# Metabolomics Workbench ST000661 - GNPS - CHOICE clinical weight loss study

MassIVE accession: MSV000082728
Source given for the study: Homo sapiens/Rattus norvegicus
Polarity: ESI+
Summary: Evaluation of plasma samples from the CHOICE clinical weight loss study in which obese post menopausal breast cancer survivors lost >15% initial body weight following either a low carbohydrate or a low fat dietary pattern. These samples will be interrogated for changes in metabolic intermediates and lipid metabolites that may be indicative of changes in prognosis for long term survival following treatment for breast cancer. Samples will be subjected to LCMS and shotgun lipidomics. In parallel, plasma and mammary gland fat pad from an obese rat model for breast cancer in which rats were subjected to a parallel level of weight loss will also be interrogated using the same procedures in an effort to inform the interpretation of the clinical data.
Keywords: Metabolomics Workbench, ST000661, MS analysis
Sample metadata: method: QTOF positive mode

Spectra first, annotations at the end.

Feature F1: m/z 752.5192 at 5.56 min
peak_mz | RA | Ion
752.5187 | 100 | precursor
750.1605 | 1 | 
693.4468 | 14 | C37H67NaO8P+ (C3H9N lost)
569.4520 | 10 | 
547.4693 | 4 | C33H64NaO4+
146.9812 | 2 | C2H5NaO4P+
Feature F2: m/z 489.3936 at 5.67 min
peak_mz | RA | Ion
489.3938 | 100 | precursor
429.3724 | 99 | C29H49O2+ (C2H4O2 lost)
411.3596 | 3 | 
401.3797 | 4 | C28H49O+ (C3H4O3 lost)
383.3669 | 4 | 
373.3098 | 5 | C25H41O2+
359.2928 | 4 | 
331.2612 | 2 | 
317.2842 | 2 | 
317.2480 | 3 | 
303.2326 | 3 | 
289.2155 | 2 | 
233.1545 | 4 | C15H21O2+
205.1212 | 3 | 
191.1425 | 7 | C13H19O+
177.0911 | 29 | C11H13O2+
165.0900 | 10 | 
163.0756 | 3 | 
151.0750 | 2 | 
149.0964 | 9 | C10H13O+
137.0961 | 6 | C9H13O+
131.0857 | 9 | C10H11+
Feature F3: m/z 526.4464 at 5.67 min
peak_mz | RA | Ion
526.4454 | 46 | precursor
509.4193 | 8 | C31H57O5+ (NH3 lost)
491.4093 | 100 | C31H55O4+ (H2O + NH3 lost)
337.2739 | 92 | C21H37O3+
263.2366 | 7 | C18H31O+
245.2270 | 3 | 
229.1794 | 67 | C13H25O3+
173.1526 | 2 | 
155.1428 | 6 | C10H19O+
95.0876 | 3 | 
81.0716 | 2 | 
Feature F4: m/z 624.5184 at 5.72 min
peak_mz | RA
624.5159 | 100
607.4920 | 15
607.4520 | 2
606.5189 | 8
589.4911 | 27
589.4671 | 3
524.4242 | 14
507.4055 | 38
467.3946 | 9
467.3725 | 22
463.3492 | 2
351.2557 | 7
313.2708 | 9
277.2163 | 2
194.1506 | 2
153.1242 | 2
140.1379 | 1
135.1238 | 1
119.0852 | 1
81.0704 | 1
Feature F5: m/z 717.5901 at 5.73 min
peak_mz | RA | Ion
717.5927 | 83 | precursor
703.5693 | 12 | 
699.5729 | 3 | 
502.4974 | 6 | C34H64NO+
264.2691 | 7 | C18H34N+
198.0896 | 7 | C6H17NO4P+
185.1687 | 4 | 
185.0721 | 4 | 
184.9675 | 5 | 
184.8547 | 8 | 
184.0725 | 100 | 
166.0621 | 6 | C5H13NO3P+
124.9999 | 20 | C2H6O4P+
86.0981 | 3 | 
Feature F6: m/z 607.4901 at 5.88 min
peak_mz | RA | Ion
607.4929 | 31 | precursor
589.5383 | 4 | 
589.4818 | 100 | C37H65O5+ (H2O lost)
467.3688 | 5 | 
351.2509 | 9 | 
313.2715 | 17 | 
277.2169 | 11 | C18H29O2+
227.1277 | 2 | 
179.1395 | 7 | 
165.1330 | 2 | 
Feature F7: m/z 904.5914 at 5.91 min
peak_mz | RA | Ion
904.5943 | 24 | precursor
887.5659 | 17 | C47H84O13P+ (NH3 lost)
886.6444 | 3 | 
627.5333 | 100 | C41H71O4+
341.3061 | 8 | C21H41O3+
Feature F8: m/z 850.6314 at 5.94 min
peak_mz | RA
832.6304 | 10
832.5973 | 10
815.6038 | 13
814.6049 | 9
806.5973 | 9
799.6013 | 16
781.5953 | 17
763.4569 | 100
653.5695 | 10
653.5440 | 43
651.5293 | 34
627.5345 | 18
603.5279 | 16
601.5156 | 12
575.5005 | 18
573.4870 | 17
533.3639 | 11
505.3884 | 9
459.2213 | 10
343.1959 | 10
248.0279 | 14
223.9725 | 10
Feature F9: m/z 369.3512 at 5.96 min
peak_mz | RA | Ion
369.3525 | 100 | precursor
287.2711 | 3 | 
259.2415 | 2 | C19H31+
257.2260 | 3 | C19H29+
243.2103 | 3 | C18H27+
233.2269 | 2 | C17H29+
219.2097 | 2 | 
215.1796 | 4 | C16H23+
203.1808 | 3 | C15H23+
201.1648 | 2 | C15H21+
189.1640 | 2 | C14H21+
175.1481 | 5 | C13H19+
161.1328 | 10 | C12H17+
149.1330 | 4 | C11H17+
147.1173 | 11 | C11H15+
135.1172 | 6 | C10H15+
133.1018 | 3 | C10H13+
121.1024 | 2 | 
119.0874 | 3 | 
109.1032 | 3 | 
95.0873 | 3 | 
81.0719 | 3 | 
Feature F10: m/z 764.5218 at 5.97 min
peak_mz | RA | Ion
764.5245 | 44 | precursor
623.5040 | 100 | C41H67O4+
337.2749 | 12 | C21H37O3+
184.0737 | 2 | 
Feature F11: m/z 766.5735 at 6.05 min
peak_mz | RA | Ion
766.5726 | 100 | precursor
748.5736 | 1 | 
731.5388 | 1 | C44H76O6P+ (H2O + NH3 lost)
715.5447 | 1 | 
625.5108 | 15 | 
624.5013 | 2 | 
623.4966 | 1 | 
615.4989 | 1 | 
449.2955 | 1 | 
437.3235 | 1 | 
339.2860 | 1 | 
277.2145 | 1 | 
184.0732 | 22 | C5H15NO4P+
Feature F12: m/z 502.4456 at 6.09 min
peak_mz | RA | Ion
502.4456 | 5 | precursor
485.4160 | 3 | 
467.4095 | 100 | C29H55O4+ (H2O + NH3 lost)
361.2731 | 12 | 
313.2743 | 28 | C19H37O3+
285.2422 | 10 | C17H33O3+
257.2107 | 10 | C15H29O3+
229.1798 | 20 | C13H25O3+
155.1452 | 2 | 
Feature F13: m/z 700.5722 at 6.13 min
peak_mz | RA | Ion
700.5714 | 33 | precursor
682.5616 | 100 | C40H76NO7+ (H2O lost)
538.5204 | 6 | C34H68NO3+
520.5095 | 44 | C34H66NO2+
502.4970 | 17 | C34H64NO+
490.4995 | 3 | 
282.2784 | 6 | C18H36NO+
264.2685 | 48 | C18H34N+
252.2674 | 4 | 
Feature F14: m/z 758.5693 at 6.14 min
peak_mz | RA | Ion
758.5692 | 100 | precursor
756.1649 | 8 | 
496.3396 | 3 | 
185.0733 | 2 | 
184.9680 | 2 | 
184.8558 | 5 | 
184.0736 | 65 | C5H15NO4P+
125.0002 | 6 | C2H6O4P+
86.0989 | 3 | 
Feature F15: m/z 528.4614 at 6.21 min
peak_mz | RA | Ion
528.4612 | 19 | precursor
511.4365 | 8 | C31H59O5+ (NH3 lost)
493.4253 | 100 | C31H57O4+ (H2O + NH3 lost)
339.2899 | 60 | C21H39O3+
311.2578 | 6 | C19H35O3+
285.2421 | 6 | C17H33O3+
283.2272 | 6 | C17H31O3+
257.2113 | 6 | C15H29O3+
229.1797 | 40 | C13H25O3+
155.1435 | 3 | 
Feature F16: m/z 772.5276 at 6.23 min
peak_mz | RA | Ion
770.1206 | 6 | 
754.5436 | 7 | 
631.5242 | 15 | C40H72O3P+
631.5026 | 29 | 
629.5414 | 16 | 
628.5299 | 8 | C40H70NO4+
535.4529 | 3 | 
495.4032 | 3 | 
439.1956 | 3 | 
412.2592 | 12 | 
388.2617 | 50 | C20H39NO4P+
385.3039 | 4 | 
385.2744 | 100 | C25H37O3+
383.2541 | 9 | C18H40O6P+
361.2757 | 22 | C23H37O3+
339.2888 | 22 | C21H39O3+
336.2953 | 6 | 
198.0901 | 9 | C6H17NO4P+
186.0800 | 5 | 
185.0759 | 4 | 
184.0737 | 19 | C5H15NO4P+
105.0707 | 4 | 
Feature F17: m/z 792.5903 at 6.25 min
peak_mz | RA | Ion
792.5903 | 100 | precursor
790.0828 | 1 | 
759.5814 | 1 | 
758.5706 | 1 | 
651.5244 | 11 | 
650.5213 | 1 | 
649.5169 | 1 | 
184.0732 | 24 | C5H15NO4P+
125.0001 | 1 | 
Feature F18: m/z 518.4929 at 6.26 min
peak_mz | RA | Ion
518.4928 | 95 | precursor
500.4834 | 13 | C34H62NO+ (H2O lost)
488.4874 | 3 | 
280.2634 | 14 | C18H34NO+
262.2532 | 100 | C18H32N+
256.2637 | 2 | 
250.2513 | 10 | 
Feature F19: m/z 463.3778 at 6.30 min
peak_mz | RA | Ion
463.3794 | 100 | precursor
445.3698 | 80 | C29H49O3+ (H2O lost)
427.3575 | 27 | C29H47O2+ (2 H2O lost)
417.3723 | 21 | C28H49O2+ (CH2O2 lost)
403.3569 | 24 | C27H47O2+ (C2H4O2 lost)
399.3742 | 7 | 
399.3613 | 4 | C28H47O+ (CH2O2 + H2O lost)
385.3515 | 8 | 
375.3557 | 3 | 
357.3523 | 4 | C26H45+
333.2407 | 5 | 
319.2308 | 4 | 
177.0906 | 37 | C11H13O2+
167.0718 | 2 | 
165.0513 | 6 | 
149.0583 | 2 | 
147.1176 | 3 | 
139.0751 | 13 | C8H11O2+
137.0587 | 5 | 
125.0611 | 2 | 
95.0857 | 2 | 
83.0935 | 4 | 
Feature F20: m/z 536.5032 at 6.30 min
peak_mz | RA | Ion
536.5015 | 15 | precursor
518.4919 | 96 | C34H64NO2+ (H2O lost)
500.4819 | 11 | C34H62NO+ (2 H2O lost)
488.4806 | 4 | 
280.2631 | 13 | C18H34NO+
262.2529 | 100 | C18H32N+
256.2620 | 2 | 
250.2527 | 9 | C17H32N+
Feature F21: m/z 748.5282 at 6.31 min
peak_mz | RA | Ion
748.5286 | 100 | precursor
746.1479 | 1 | 
730.5134 | 3 | 
607.5086 | 24 | C41H67O3+
484.2827 | 5 | C25H43NO6P+
462.2966 | 1 | 
388.2615 | 40 | C20H39NO4P+
361.2740 | 60 | C23H37O3+
290.2836 | 2 | 
269.2268 | 2 | C20H29+
203.1790 | 3 | C15H23+
185.0755 | 1 | 
184.0729 | 5 | C5H15NO4P+
119.0859 | 1 | 
Feature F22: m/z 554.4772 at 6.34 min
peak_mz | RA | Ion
554.4794 | 31 | precursor
537.4520 | 8 | C33H61O5+ (NH3 lost)
519.4420 | 100 | C33H59O4+ (H2O + NH3 lost)
337.2752 | 92 | C21H37O3+
311.2598 | 2 | 
283.2281 | 2 | 
263.2373 | 8 | C18H31O+
257.2123 | 82 | C15H29O3+
245.2264 | 3 | 
201.1854 | 2 | 
183.1742 | 4 | 
95.0870 | 2 | 
Feature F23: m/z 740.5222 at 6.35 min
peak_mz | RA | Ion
740.5233 | 39 | precursor
599.5045 | 100 | C39H67O4+
313.2747 | 13 | C19H37O3+
Feature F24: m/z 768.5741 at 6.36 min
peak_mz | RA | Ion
768.5725 | 100 | precursor
751.5494 | 5 | C40H80O10P+ (NH3 lost)
627.5267 | 49 | 
626.5275 | 6 | C37H73NO4P+
625.5237 | 3 | 
579.5345 | 86 | C37H71O4+
577.5209 | 2 | 
184.0735 | 13 | 
Feature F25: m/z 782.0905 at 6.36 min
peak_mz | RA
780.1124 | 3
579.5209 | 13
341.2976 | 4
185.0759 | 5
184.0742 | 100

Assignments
F1 (752.5192): C40H76NNaO8P+; most likely C40H76NO8P as [M+Na]+. No structure assigned. Class: Glycerophospholipids.
F2 (489.3936): The ion is C31H53O4+. (p = 0.98)
F3 (526.4464): Head-group and chain ions give diacylglycerol: DG 10:0_18:2, C31H56O5, [M+NH4]+.
F4 (624.5184): Unassigned.
F5 (717.5901): Fragments are those of a sphingomyelin. Mass fits SM 35:1;O2, C40H81N2O6P, as [M+H]+.
F6 (607.4901): C37H67O6+; most likely C37H66O6 as [M+H]+. No structure assigned. Class: Glycerolipids.
F7 (904.5914): Lipid: PI 38:4 (C47H83O13P, [M+NH4]+).
F8 (850.6314): Unassigned.
F9 (369.3512): The ion is C27H45+. Class: Steroids and steroid derivatives. (p = 1.00)
F10 (764.5218): phosphatidylethanolamine; PE 38:6; C43H74NO8P; [M+H]+.
F11 (766.5735): Lipid: PC O-36:5 (C44H80NO7P, [M+H]+).
F12 (502.4456): DG 26:0, C29H56O5, [M+NH4]+; diacylglycerol by its class-specific fragments.
F13 (700.5722): hexosylceramide; HexCer 18:1;O2/16:0; C40H77NO8; [M+H]+.
F14 (758.5693): phosphatidylcholine; PC 34:2; C42H80NO8P; [M+H]+.
F15 (528.4614): Level 3: DG 10:0_18:1 | C31H58O5 | [M+NH4]+. Chain lengths come from the fragments; sn-positions and double-bond positions are open.
F16 (772.5276): The ion is C45H75NO7P+. Class: Glycerophospholipids.
F17 (792.5903): ether phosphatidylcholine; PC O-38:6; C46H82NO7P; [M+H]+.
F18 (518.4929): The ion is C34H64NO2+.
F19 (463.3778): C29H51O4+; most likely C29H50O4 as [M+H]+. No structure assigned. (p = 0.86).
Possible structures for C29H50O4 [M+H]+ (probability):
- 0.12 CC1=C(C)C(=O)C2(CCC(C)(O)CCCC(C)CCCC(C)CCCC(C)C)OC2(C)C1=O
- 0.11 Alpha-Tocospiro A, CC(=O)C1(O)C(C)=C(C)C(=O)C12CCC(C)(CCCC(C)CCCC(C)CCCC(C)C)O2
- 0.11 CC1=C(CCC(C)(O)CCCC(C)CCCC(C)CCCC(C)C)C(=O)C2(C)OC2(C)C1=O
- 0.05 CC(=O)C12OC(C)(CCCC(C)CCCC(C)CCCC(C)C)CCC1(O)C(=O)C(C)=C2C
- 0.03 CC1=C2CCC(C)(CCCC(C)CCCC(C)CCCC(C)C)OC23OC3(C)C(C)(O)C1=O
- 0.58 other
F20 (536.5032): C34H66NO3+; most likely C34H65NO3 as [M+H]+. No structure assigned. Class: Sphingolipids.
F21 (748.5282): The ion is C43H75NO7P+. Class: Glycerophospholipids.
F22 (554.4772): Fragments are those of a diacylglycerol. Mass fits DG 12:0_18:2, C33H60O5, as [M+NH4]+.
F23 (740.5222): PE 36:4, C41H74NO8P, [M+H]+; phosphatidylethanolamine by its class-specific fragments.
F24 (768.5741): Fragments are those of a phosphatidylglycerol (or its isomer BMP). Mass fits PG 34:0, C40H79O10P, as [M+NH4]+.
F25 (782.0905): No annotation.
